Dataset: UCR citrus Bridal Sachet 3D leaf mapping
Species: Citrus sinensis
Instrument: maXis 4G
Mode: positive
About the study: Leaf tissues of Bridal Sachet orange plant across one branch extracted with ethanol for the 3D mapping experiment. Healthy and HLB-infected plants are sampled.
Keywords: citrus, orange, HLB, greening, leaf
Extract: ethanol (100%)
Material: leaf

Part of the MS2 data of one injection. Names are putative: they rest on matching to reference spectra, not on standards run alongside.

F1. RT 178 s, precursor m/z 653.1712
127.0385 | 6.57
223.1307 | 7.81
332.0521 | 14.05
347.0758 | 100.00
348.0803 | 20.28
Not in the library, but it fragments like Spinacetin 3-gentiobioside (COc1cc(-c2oc3cc(O)c(OC)c(O)c3c(=O)c2OC2OC(COC3OC(CO)C(O)C(O)C3O)C(O)C(O)C2O)ccc1O) offset by -18.0106 = -H2O. Ion formula C29H33O17+. The link is tentative.
Annotated peaks: 347.0758 = C17H15O8+; 127.0385 = C6H7O3+

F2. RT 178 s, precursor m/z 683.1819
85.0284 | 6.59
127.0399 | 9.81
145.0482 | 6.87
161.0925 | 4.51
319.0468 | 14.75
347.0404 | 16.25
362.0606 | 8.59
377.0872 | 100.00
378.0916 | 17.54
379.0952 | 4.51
C30H35O18+; most likely C30H34O18 as [M+H]+. No structure assigned.
Annotated peaks: 377.0872 = C18H17O9+; 347.0404 = C16H11O9+; 319.0468 = C8H15O13+; 145.0482 = C6H9O4+; 127.0399 = C6H7O3+; 85.0284 = C4H5O2+

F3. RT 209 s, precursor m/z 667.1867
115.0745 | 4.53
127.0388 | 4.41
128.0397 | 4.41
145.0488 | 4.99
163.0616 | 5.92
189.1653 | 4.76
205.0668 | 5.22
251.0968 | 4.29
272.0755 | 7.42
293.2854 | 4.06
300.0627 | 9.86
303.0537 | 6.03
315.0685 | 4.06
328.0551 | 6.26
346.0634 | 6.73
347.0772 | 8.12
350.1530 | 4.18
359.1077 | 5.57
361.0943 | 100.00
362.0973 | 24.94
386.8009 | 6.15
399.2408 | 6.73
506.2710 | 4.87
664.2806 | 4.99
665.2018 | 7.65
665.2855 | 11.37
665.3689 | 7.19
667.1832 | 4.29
The ion is C30H35O17+. Likely class: Flavonoids.
Annotated peaks: 667.1832 = precursor; 361.0943 = C11H21O13+; 347.0772 = C17H15O8+; 315.0685 = C13H15O9+; 303.0537 = C8H15O12+; 145.0488 = C6H9O4+; 127.0388 = C6H7O3+; 115.0745 = C6H11O2+
Ranked candidates for C30H34O17 [M+H]+: Sudachiin C, COc1cc(-c2cc(=O)c3c(O)c(OC)c(OC4OC(COC(=O)CC(C)(O)COC=O)C(O)C(O)C4O)c(OC)c3o2)ccc1O, p=0.07; Sudachiin B, COc1cc(-c2cc(=O)c3c(O)c(OC)c(O)c(OC)c3o2)ccc1OC1OC(COC(=O)CC(C)(O)COC=O)C(O)C(O)C1O, p=0.04; none of these, p=0.89

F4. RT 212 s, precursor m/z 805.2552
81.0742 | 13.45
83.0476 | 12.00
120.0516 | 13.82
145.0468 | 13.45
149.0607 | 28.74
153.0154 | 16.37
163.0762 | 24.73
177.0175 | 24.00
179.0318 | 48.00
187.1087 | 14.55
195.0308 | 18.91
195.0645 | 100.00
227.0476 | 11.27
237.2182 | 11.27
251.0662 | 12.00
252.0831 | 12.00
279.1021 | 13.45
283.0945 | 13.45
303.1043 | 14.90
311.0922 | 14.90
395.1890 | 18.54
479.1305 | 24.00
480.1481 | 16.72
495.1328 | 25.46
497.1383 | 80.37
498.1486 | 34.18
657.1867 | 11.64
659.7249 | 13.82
Unknown.

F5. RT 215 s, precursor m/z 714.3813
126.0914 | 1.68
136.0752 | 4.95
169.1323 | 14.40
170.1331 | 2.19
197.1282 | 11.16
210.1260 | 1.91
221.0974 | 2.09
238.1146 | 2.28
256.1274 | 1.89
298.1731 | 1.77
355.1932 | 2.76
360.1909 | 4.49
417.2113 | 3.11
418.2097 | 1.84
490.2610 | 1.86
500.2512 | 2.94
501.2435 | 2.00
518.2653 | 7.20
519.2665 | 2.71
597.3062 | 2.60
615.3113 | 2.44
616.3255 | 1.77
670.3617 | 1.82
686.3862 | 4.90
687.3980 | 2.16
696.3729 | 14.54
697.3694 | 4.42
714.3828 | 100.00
C35H52N7O9+; most likely C35H51N7O9 as [M+H]+. No structure assigned.
Annotated peaks: 714.3828 = precursor; 696.3729 = C35H50N7O8+ (loss of H2O); 686.3862 = C34H52N7O8+ (loss of CO); 615.3113 = C30H43N6O8+ (loss of C5H9NO); 500.2512 = C25H34N5O6+; 238.1146 = C6H16N5O5+; 210.1260 = C15H16N+; 197.1282 = C10H17N2O2+; 169.1323 = C9H17N2O+; 136.0752 = C8H10NO+; 126.0914 = C7H12NO+
Ranked candidates for C35H51N7O9 [M+H]+: CC(C)C1NC(=O)C2CCCN2C(=O)C(C(C)C)NC(=O)C2CCCN2C(=O)C(C(C)O)NC(=O)CNC(=O)C(Cc2ccc(O)cc2)NC1=O (in silico), p=0.21; none of these, p=0.79

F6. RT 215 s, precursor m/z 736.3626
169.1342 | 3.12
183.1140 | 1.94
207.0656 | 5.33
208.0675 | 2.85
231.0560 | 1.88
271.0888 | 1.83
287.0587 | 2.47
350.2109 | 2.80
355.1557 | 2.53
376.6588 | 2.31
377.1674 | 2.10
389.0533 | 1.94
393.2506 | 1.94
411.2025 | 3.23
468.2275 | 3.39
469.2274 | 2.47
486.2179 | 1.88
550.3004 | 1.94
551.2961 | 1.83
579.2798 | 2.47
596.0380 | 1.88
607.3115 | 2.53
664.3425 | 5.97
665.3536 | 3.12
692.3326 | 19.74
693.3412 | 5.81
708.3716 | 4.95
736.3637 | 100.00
C35H51N7NaO9+; most likely C35H51N7O9 as [M+Na]+. No structure assigned. Another ion of the same compound would help confirm this.
Annotated peaks: 736.3637 = precursor; 708.3716 = C34H51N7NaO8+ (loss of CO); 665.3536 = C34H50N4NaO8+ (loss of CHN3O); 169.1342 = C9H17N2O+

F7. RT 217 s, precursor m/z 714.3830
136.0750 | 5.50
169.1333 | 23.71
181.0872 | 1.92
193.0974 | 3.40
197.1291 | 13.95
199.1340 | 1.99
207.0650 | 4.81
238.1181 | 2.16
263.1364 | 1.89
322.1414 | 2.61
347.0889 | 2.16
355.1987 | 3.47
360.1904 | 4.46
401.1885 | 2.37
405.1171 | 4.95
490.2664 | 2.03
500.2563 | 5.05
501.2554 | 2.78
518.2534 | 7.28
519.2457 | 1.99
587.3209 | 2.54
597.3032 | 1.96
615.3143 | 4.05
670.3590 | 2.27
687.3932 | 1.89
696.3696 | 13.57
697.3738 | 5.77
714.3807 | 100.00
C35H52N7O9+; most likely C35H51N7O9 as [M+H]+. No structure assigned.
Annotated peaks: 714.3807 = precursor; 696.3696 = C35H50N7O8+ (loss of H2O); 670.3590 = C33H48N7O8+ (loss of C2H4O); 615.3143 = C30H43N6O8+ (loss of C5H9NO); 238.1181 = C11H16N3O3+; 197.1291 = C10H17N2O2+; 193.0974 = C10H13N2O2+; 169.1333 = C9H17N2O+; 136.0750 = C8H10NO+
Ranked candidates for C35H51N7O9 [M+H]+: CC(C)C1NC(=O)C2CCCN2C(=O)C(C(C)C)NC(=O)C2CCCN2C(=O)C(C(C)O)NC(=O)CNC(=O)C(Cc2ccc(O)cc2)NC1=O (in silico), p=0.21; none of these, p=0.79

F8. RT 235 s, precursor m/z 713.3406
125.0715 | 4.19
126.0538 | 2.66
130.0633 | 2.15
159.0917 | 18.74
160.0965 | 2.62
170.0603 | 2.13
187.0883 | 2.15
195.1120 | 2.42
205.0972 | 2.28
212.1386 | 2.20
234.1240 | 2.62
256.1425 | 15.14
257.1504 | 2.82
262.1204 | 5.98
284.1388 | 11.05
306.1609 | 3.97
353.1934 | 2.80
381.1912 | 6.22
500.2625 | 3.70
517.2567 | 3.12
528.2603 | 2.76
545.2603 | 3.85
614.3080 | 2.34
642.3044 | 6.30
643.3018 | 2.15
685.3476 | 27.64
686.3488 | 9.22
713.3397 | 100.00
C37H45N8O7+; most likely C37H44N8O7 as [M+H]+. No structure assigned. Likely class: Carboxylic acids and derivatives.
Annotated peaks: 713.3397 = precursor; 685.3476 = C36H45N8O6+ (loss of CO); 643.3018 = C33H39N8O6+ (loss of C4H6O); 642.3044 = C34H40N7O6+ (loss of C3H5NO); 614.3080 = C33H40N7O5+ (loss of C4H5NO2); 306.1609 = C19H20N3O+; 284.1388 = C16H18N3O2+; 262.1204 = C18H16NO+; 256.1425 = C15H18N3O+; 234.1240 = C12H16N3O2+; 212.1386 = C10H18N3O2+; 205.0972 = C11H13N2O2+; 195.1120 = C10H15N2O2+; 170.0603 = C11H8NO+; 159.0917 = C10H11N2+; 130.0633 = C9H8N+; 126.0538 = C6H8NO2+; 125.0715 = C6H9N2O+
Ranked candidates for C37H44N8O7 [M+H]+: CC1NC(=O)CNC(=O)CNC(=O)C(Cc2ccccc2)NC(=O)C(Cc2c[nH]c3ccccc23)NC(=O)C2CCCN2C(=O)C2CCCN2C1=O (in silico), p=0.21; none of these, p=0.79

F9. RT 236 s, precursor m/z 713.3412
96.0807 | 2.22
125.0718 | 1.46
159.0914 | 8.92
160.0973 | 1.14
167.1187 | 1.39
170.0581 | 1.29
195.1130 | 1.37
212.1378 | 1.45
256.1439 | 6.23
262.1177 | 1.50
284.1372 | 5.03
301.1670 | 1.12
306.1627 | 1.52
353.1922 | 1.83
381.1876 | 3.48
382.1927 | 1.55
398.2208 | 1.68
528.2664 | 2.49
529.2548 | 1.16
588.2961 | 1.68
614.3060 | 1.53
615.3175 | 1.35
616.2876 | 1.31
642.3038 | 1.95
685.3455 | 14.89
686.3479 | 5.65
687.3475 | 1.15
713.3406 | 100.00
C37H45N8O7+; most likely C37H44N8O7 as [M+H]+. No structure assigned. Likely class: Carboxylic acids and derivatives.
Annotated peaks: 713.3406 = precursor; 685.3455 = C36H45N8O6+ (loss of CO); 642.3038 = C34H40N7O6+ (loss of C3H5NO); 616.2876 = C32H38N7O6+ (loss of C5H7NO); 614.3060 = C33H40N7O5+ (loss of C4H5NO2); 306.1627 = C12H24N3O6+; 284.1372 = C16H18N3O2+; 262.1177 = C13H16N3O3+; 256.1439 = C15H18N3O+; 212.1378 = C10H18N3O2+; 195.1130 = C10H15N2O2+; 167.1187 = C9H15N2O+; 159.0914 = C10H11N2+; 125.0718 = C6H9N2O+; 96.0807 = C6H10N+
Ranked candidates for C37H44N8O7 [M+H]+: CC1NC(=O)CNC(=O)CNC(=O)C(Cc2ccccc2)NC(=O)C(Cc2c[nH]c3ccccc23)NC(=O)C2CCCN2C(=O)C2CCCN2C1=O (in silico), p=0.21; none of these, p=0.79

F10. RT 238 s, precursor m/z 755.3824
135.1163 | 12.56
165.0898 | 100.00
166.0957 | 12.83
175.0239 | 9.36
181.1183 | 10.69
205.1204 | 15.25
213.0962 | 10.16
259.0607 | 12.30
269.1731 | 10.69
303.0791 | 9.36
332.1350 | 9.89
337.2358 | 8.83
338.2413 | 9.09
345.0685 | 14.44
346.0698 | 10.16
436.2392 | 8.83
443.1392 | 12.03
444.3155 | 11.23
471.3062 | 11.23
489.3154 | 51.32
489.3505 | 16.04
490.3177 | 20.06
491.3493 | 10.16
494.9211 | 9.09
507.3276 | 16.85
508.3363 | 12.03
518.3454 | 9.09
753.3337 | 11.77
No confident match or formula.

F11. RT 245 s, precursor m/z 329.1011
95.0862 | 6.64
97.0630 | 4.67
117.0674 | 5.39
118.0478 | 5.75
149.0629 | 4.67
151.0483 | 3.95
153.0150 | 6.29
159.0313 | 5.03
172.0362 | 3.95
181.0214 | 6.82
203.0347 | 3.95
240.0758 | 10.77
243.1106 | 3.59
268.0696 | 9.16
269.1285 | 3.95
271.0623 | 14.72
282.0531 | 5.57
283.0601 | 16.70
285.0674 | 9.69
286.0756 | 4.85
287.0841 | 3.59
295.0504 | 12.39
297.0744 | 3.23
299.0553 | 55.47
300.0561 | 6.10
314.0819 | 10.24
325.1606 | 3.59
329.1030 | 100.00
C18H17O6+; most likely C18H16O6 as [M+H]+. No structure assigned.
Annotated peaks: 329.1030 = precursor; 299.0553 = C16H11O6+ (loss of C2H6); 297.0744 = C17H13O5+ (loss of CH4O); 283.0601 = C16H11O5+ (loss of C2H6O); 203.0347 = C11H7O4+; 97.0630 = C6H9O+; 95.0862 = C7H11+
Ranked candidates for C18H16O6 [M+H]+: 4'-Hydroxy-5,6,7-trimethoxyflavone, COc1cc2oc(-c3ccc(O)cc3)cc(=O)c2c(OC)c1OC, p=0.07; 5-Hydroxy-7,8,4'-trimethoxyflavone, COc1ccc(-c2cc(=O)c3c(O)cc(OC)c(OC)c3o2)cc1, p=0.05; none of these, p=0.88

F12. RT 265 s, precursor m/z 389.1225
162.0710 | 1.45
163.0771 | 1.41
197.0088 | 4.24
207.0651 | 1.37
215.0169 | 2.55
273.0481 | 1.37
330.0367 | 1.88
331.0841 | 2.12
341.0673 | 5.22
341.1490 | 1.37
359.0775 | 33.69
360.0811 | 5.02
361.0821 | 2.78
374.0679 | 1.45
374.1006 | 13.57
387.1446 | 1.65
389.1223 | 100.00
5-Demethylnobiletin, COc1ccc(-c2cc(=O)c3c(O)c(OC)c(OC)c(OC)c3o2)cc1OC or a close isomer (C20H20O8, [M+H]+).
Annotated peaks: 389.1223 = precursor; 359.0775 = C18H15O8+ (loss of C2H6); 341.0673 = C18H13O7+ (loss of C2H8O); 215.0169 = C8H7O7+; 207.0651 = C11H11O4+; 197.0088 = C8H5O6+
Ranked candidates for C20H20O8 [M+H]+: 5-Demethylnobiletin, COc1ccc(-c2cc(=O)c3c(O)c(OC)c(OC)c(OC)c3o2)cc1OC, p=0.23; UNII-8YB4C23QVN, COc1ccc(-c2cc(=O)c3c(OC)c(OC)c(O)c(OC)c3o2)cc1OC, p=0.07; none of these, p=0.70

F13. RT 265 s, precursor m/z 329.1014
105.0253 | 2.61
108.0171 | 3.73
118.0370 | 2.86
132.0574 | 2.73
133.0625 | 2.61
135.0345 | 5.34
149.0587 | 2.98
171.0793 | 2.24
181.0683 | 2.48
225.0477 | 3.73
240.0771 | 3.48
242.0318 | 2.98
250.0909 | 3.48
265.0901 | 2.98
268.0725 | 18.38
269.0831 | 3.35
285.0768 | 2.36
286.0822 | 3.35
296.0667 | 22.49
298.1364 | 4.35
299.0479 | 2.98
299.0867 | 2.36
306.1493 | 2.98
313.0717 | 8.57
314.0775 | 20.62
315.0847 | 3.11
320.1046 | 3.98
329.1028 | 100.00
C18H17O6+; most likely C18H16O6 as [M+H]+. No structure assigned. Likely class: Flavonoids.
Annotated peaks: 329.1028 = precursor; 315.0847 = C17H15O6+ (loss of CH2); 313.0717 = C17H13O6+ (loss of CH4); 285.0768 = C16H13O5+ (loss of C2H4O); 171.0793 = C12H11O+; 149.0587 = C9H9O2+
Ranked candidates for C18H16O6 [M+H]+: COc1ccc(-c2cc(=O)c3c(OC)c(O)c(OC)cc3o2)cc1, p=0.08; COc1cc(-c2cc(=O)c3c(O)cccc3o2)cc(OC)c1OC, p=0.06; COc1cc(OC)c2c(=O)c(O)c(-c3ccccc3)oc2c1OC, p=0.05; Alnustin, COc1cc2oc(-c3ccccc3)c(OC)c(=O)c2c(O)c1OC, p=0.05; none of these, p=0.76

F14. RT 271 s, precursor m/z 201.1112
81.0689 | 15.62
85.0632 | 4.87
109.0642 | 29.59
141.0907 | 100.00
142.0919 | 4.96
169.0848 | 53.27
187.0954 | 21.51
C10H17O4+; most likely C10H16O4 as [M+H]+. No structure assigned.
Annotated peaks: 187.0954 = C9H15O4+ (loss of CH2); 169.0848 = C9H13O3+ (loss of CH4O); 141.0907 = C8H13O2+ (loss of C2H4O2); 109.0642 = C7H9O+ (loss of C3H8O3); 85.0632 = C5H9O+; 81.0689 = C6H9+
Ranked candidates for C10H16O4 [M+H]+: dimethyl cyclohexanedicarboxylate, COC(=O)C1CCC(C(=O)OC)CC1, p=0.21; dimethyl cyclohexane-1,1-dicarboxylate, COC(=O)C1(C(=O)OC)CCCCC1, p=0.08; dimethyl (1R,2R)-cyclohexane-1,2-dicarboxylate, COC(=O)C1CCCCC1C(=O)OC, p=0.04; dimethyl 3-methylcyclopentane-1,1-dicarboxylate, COC(=O)C1(C(=O)OC)CCC(C)C1, p=0.04; none of these, p=0.63

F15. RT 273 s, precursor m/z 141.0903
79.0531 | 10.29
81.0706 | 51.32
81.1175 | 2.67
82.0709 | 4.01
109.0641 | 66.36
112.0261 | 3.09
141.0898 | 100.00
The ion is C8H13O2+.
Annotated peaks: 141.0898 = precursor; 109.0641 = C7H9O+ (loss of CH4O); 81.0706 = C6H9+ (loss of C2H4O2); 79.0531 = C6H7+ (loss of C2H6O2)

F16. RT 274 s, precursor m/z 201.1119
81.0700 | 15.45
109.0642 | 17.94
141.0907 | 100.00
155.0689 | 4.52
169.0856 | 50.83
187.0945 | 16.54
C10H17O4+; most likely C10H16O4 as [M+H]+. No structure assigned.
Annotated peaks: 187.0945 = C9H15O4+ (loss of CH2); 169.0856 = C9H13O3+ (loss of CH4O); 155.0689 = C8H11O3+ (loss of C2H6O); 141.0907 = C8H13O2+ (loss of C2H4O2); 109.0642 = C7H9O+ (loss of C3H8O3); 81.0700 = C6H9+
Ranked candidates for C10H16O4 [M+H]+: dimethyl cyclohexanedicarboxylate, COC(=O)C1CCC(C(=O)OC)CC1, p=0.21; dimethyl cyclohexane-1,1-dicarboxylate, COC(=O)C1(C(=O)OC)CCCCC1, p=0.08; dimethyl (1R,2R)-cyclohexane-1,2-dicarboxylate, COC(=O)C1CCCCC1C(=O)OC, p=0.04; dimethyl 3-methylcyclopentane-1,1-dicarboxylate, COC(=O)C1(C(=O)OC)CCC(C)C1, p=0.04; none of these, p=0.63

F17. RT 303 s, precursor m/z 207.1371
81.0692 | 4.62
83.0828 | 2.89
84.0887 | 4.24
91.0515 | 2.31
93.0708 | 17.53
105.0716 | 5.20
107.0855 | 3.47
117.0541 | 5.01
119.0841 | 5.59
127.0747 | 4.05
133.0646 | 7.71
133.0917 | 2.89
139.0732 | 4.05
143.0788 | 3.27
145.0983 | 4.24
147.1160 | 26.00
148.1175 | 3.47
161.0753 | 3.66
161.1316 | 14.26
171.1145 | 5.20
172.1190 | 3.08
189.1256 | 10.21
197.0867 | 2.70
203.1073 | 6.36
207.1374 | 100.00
The ion is C13H19O2+.
Annotated peaks: 207.1374 = precursor; 189.1256 = C13H17O+ (loss of H2O); 171.1145 = C13H15+ (loss of 2 H2O); 161.1316 = C12H17+ (loss of CH2O2); 147.1160 = C11H15+ (loss of C2H4O2); 133.0646 = C9H9O+ (loss of C4H10O); 127.0747 = C7H11O2+ (loss of C6H8); 119.0841 = C9H11+ (loss of C4H8O2); 107.0855 = C8H11+; 93.0708 = C7H9+; 81.0692 = C6H9+

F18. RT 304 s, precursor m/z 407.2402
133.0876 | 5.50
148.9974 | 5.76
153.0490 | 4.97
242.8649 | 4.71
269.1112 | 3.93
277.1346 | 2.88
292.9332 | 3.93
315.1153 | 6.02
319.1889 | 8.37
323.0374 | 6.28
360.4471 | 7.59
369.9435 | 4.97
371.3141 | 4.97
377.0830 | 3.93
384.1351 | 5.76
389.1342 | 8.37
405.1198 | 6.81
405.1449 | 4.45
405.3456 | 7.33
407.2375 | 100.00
Unassigned.

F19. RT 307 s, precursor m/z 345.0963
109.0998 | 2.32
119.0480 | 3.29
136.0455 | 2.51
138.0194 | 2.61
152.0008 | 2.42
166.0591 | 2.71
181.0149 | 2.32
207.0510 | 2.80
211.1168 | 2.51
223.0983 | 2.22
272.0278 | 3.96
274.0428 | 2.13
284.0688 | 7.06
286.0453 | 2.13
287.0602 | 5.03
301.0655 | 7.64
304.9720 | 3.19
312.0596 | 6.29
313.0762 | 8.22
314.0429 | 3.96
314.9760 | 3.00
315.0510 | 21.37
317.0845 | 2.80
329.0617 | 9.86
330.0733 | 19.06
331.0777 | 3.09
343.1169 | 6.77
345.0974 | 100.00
The ion is C18H17O7+. Likely class: Flavonoids.
Annotated peaks: 345.0974 = precursor; 329.0617 = C17H13O7+ (loss of CH4); 315.0510 = C16H11O7+ (loss of C2H6); 207.0510 = C7H11O7+; 119.0480 = C8H7O+
Ranked candidates for C18H16O7 [M+H]+: Cirsilineol, COc1cc(-c2cc(=O)c3c(O)c(OC)c(OC)cc3o2)ccc1O, p=0.07; Eupatorin, COc1ccc(-c2cc(=O)c3c(O)c(OC)c(OC)cc3o2)cc1O, p=0.03; Ayanin, COc1cc(O)c2c(=O)c(OC)c(-c3ccc(OC)c(O)c3)oc2c1, p=0.03; none of these, p=0.87

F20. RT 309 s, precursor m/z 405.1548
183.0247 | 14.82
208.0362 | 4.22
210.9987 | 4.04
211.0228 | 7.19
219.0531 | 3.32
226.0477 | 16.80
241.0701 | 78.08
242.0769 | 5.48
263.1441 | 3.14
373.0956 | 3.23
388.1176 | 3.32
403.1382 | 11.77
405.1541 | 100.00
C21H25O8+; most likely C21H24O8 as [M+H]+. No structure assigned.
Annotated peaks: 405.1541 = precursor; 263.1441 = C19H19O+; 241.0701 = C11H13O6+; 211.0228 = C9H7O6+
Ranked candidates for C21H24O8 [M+H]+: Citromitin, COc1ccc(C2CC(=O)c3c(OC)c(OC)c(OC)c(OC)c3O2)cc1OC, p=0.41; COc1c(C)cc(C2CC(=O)c3c(OC)c(OC)c(OC)c(OC)c3O2)cc1O, p=0.05; COc1ccc(C=CC(=O)c2c(O)c(OC)c(OC)c(OC)c2OC)cc1OC, p=0.05; none of these, p=0.49

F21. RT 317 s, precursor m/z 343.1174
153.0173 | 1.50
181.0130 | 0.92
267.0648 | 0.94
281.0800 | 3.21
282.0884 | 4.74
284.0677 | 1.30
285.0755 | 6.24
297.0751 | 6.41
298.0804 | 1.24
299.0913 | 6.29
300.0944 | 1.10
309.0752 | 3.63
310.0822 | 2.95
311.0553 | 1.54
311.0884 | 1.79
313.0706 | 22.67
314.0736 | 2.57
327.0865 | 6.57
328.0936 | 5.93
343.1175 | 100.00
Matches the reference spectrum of Scutellarein tetramethyl ether. Formula C19H18O6, ion [M+H]+, structure COc1ccc(-c2cc(=O)c3c(OC)c(OC)c(OC)cc3o2)cc1.
Annotated peaks: 343.1175 = precursor; 327.0865 = C18H15O6+ (loss of CH4); 313.0706 = C17H13O6+ (loss of C2H6); 311.0884 = C18H15O5+ (loss of CH4O); 309.0752 = C18H13O5+ (loss of CH6O); 299.0913 = C17H15O5+ (loss of C2H4O); 297.0751 = C17H13O5+ (loss of C2H6O); 285.0755 = C16H13O5+ (loss of C3H6O); 281.0800 = C17H13O4+ (loss of C2H6O2); 267.0648 = C16H11O4+ (loss of C3H8O2); 181.0130 = C8H5O5+; 153.0173 = C7H5O4+

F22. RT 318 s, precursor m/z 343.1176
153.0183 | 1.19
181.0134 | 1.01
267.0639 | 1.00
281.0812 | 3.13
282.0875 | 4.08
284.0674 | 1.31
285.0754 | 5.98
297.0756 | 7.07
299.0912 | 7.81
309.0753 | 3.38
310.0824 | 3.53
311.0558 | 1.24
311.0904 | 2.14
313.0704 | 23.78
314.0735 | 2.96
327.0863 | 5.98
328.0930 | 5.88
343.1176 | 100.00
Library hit: Scutellarein tetramethyl ether; C19H18O6; [M+H]+; COc1ccc(-c2cc(=O)c3c(OC)c(OC)c(OC)cc3o2)cc1.
Annotated peaks: 343.1176 = precursor; 327.0863 = C18H15O6+ (loss of CH4); 313.0704 = C17H13O6+ (loss of C2H6); 311.0904 = C18H15O5+ (loss of CH4O); 309.0753 = C18H13O5+ (loss of CH6O); 299.0912 = C17H15O5+ (loss of C2H4O); 297.0756 = C17H13O5+ (loss of C2H6O); 285.0754 = C16H13O5+ (loss of C3H6O); 281.0812 = C17H13O4+ (loss of C2H6O2); 267.0639 = C16H11O4+ (loss of C3H8O2); 181.0134 = C8H5O5+; 153.0183 = C7H5O4+
